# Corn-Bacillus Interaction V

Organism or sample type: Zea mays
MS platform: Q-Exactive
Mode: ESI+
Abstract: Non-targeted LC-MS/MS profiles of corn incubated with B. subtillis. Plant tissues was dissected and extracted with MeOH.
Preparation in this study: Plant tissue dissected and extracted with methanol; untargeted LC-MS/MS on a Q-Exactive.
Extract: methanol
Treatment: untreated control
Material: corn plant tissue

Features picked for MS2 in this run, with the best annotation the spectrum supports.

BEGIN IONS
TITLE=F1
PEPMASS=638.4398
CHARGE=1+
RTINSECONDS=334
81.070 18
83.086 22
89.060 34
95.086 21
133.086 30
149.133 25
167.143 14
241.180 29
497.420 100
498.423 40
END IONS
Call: Ion formula C32H65NO9P+; adduct and structure open. Class: Glycerophospholipids.
Peaks: 497.420 = C30H57O5+; 241.180 = C14H25O3+; 167.143 = C11H19O+; 149.133 = C11H17+; 95.086 = C7H11+; 83.086 = C6H11+; 81.070 = C6H9+

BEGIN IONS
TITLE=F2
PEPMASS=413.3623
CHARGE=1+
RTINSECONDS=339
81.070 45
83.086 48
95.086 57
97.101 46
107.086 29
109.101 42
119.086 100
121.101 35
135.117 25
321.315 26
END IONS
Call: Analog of MG 18:1; mass difference +56.0626, +C4H8. Ion C25H49O4+, neutral C25H48O4. Treat the relationship as a lead only.
Peaks: 321.315 = C22H41O+ (loss of C3H8O3); 135.117 = C10H15+; 121.101 = C9H13+; 109.101 = C8H13+; 107.086 = C8H11+; 97.101 = C7H13+; 95.086 = C7H11+; 83.086 = C6H11+; 81.070 = C6H9+

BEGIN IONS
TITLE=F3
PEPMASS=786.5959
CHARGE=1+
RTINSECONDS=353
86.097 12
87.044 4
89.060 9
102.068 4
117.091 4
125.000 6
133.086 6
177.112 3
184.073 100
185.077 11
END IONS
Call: Ion formula C44H85NO8P+; adduct and structure open.
Peaks: 184.073 = C5H15NO4P+; 125.000 = C2H6O4P+; 117.091 = C6H13O2+; 86.097 = C5H12N+

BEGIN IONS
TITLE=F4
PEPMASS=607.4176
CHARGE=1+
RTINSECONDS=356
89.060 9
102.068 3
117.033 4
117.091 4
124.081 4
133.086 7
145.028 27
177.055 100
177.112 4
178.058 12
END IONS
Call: Ion formula C35H59O8+; adduct and structure open. Class: Cinnamic acids and derivatives.
Peaks: 177.055 = C10H9O3+; 145.028 = C9H5O2+; 117.091 = C6H13O2+

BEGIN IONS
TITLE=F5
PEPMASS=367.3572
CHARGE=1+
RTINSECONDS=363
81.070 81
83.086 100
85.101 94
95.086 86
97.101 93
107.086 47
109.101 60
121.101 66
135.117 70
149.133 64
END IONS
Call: Ion formula C24H47O2+; adduct and structure open.
Peaks: 149.133 = C11H17+; 135.117 = C10H15+; 121.101 = C9H13+; 109.101 = C8H13+; 107.086 = C8H11+; 97.101 = C7H13+; 95.086 = C7H11+; 85.101 = C6H13+; 83.086 = C6H11+; 81.070 = C6H9+
